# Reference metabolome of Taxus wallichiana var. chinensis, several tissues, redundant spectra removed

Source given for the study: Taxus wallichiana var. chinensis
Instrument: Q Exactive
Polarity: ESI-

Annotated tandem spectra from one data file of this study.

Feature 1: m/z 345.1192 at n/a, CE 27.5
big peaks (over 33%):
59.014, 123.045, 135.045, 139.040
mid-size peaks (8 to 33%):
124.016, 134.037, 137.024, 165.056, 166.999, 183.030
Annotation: Likely formula C15H22O9 ([M-H]-, ion C15H21O9-). (p = 0.98).
Structure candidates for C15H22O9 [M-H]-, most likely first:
OCC(O)C(O)c1ccc(OC2OC(CO)C(O)C(O)C2O)cc1 (in silico) (0.10)
none of these (0.90)
Assigned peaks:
m/z 183.030 C8H7O5-
m/z 165.056 C9H9O3-
m/z 139.040 C7H7O3-
m/z 137.024 C7H5O3-
m/z 135.045 C8H7O2-
m/z 134.037 C8H6O2-•
m/z 124.016 C6H4O3-•
m/z 123.045 C7H7O2-
m/z 59.014 C2H3O2-

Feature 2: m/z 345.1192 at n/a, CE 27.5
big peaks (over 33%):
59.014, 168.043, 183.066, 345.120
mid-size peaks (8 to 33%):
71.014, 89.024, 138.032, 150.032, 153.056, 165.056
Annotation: Likely formula C15H22O9 ([M-H]-, ion C15H21O9-). (p = 0.99).
Structure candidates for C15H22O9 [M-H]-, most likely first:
COc1cc(CCOC2OC(CO)C(O)C(O)C2O)cc(O)c1O (in silico) (0.08)
COc1cc(O)c(CCO)c(OC2OC(CO)C(O)C(O)C2O)c1 (in silico) (0.04)
COc1ccc(CCOC2OC(CO)C(O)C(O)C2O)c(O)c1O (in silico) (0.03)
none of these (0.85)
Assigned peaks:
m/z 345.120 C15H21O9- precursor
m/z 183.066 C9H11O4-
m/z 168.043 C8H8O4-•
m/z 165.056 C9H9O3-
m/z 153.056 C8H9O3-
m/z 150.032 C8H6O3-•
m/z 138.032 C7H6O3-•
m/z 89.024 C3H5O3-
m/z 71.014 C3H3O2-
m/z 59.014 C2H3O2-

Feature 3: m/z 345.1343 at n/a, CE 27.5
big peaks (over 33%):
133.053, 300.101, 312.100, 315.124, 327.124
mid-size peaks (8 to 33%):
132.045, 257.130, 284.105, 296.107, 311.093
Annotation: Likely formula C19H22O6 ([M-H]-, ion C19H21O6-). (p = 0.92).
Structure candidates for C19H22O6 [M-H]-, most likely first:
Cedrusin, COc1cc(C2Oc3c(O)cc(CCCO)cc3C2CO)ccc1O (0.47)
COc1cc(CCCO)cc2c1OC(c1ccc(O)c(O)c1)C2CO (0.04)
none of these (0.49)
Assigned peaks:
m/z 327.124 C19H19O5- (loss of H2O)
m/z 315.124 C18H19O5- (loss of CH2O)
m/z 312.100 C18H16O5-•
m/z 311.093 C18H15O5- (loss of CH6O)
m/z 300.101 C17H16O5-•
m/z 296.107 C18H16O4-•
m/z 284.105 C17H16O4-•

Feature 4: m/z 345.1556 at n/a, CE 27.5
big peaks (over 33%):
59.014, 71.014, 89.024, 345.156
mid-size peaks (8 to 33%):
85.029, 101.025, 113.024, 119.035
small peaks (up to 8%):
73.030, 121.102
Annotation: Likely formula C16H26O8 ([M-H]-, ion C16H25O8-). (p = 0.99).
Assigned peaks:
m/z 345.156 C16H25O8- precursor
m/z 119.035 C4H7O4-
m/z 113.024 C5H5O3-
m/z 101.025 C4H5O3-
m/z 89.024 C3H5O3-
m/z 85.029 C4H5O2-
m/z 71.014 C3H3O2-
m/z 59.014 C2H3O2-

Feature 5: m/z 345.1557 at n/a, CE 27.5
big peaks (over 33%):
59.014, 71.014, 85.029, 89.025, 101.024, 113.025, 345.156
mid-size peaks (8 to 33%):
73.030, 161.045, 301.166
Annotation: Composition C16H25O8-; not identified further. (p = 1.00).
Assigned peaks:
m/z 345.156 C16H25O8- precursor
m/z 301.166 C15H25O6- (loss of CO2)
m/z 161.045 C6H9O5-
m/z 113.025 C5H5O3-
m/z 101.024 C4H5O3-
m/z 89.025 C3H5O3-
m/z 85.029 C4H5O2-
m/z 73.030 C3H5O2-
m/z 71.014 C3H3O2-
m/z 59.014 C2H3O2-
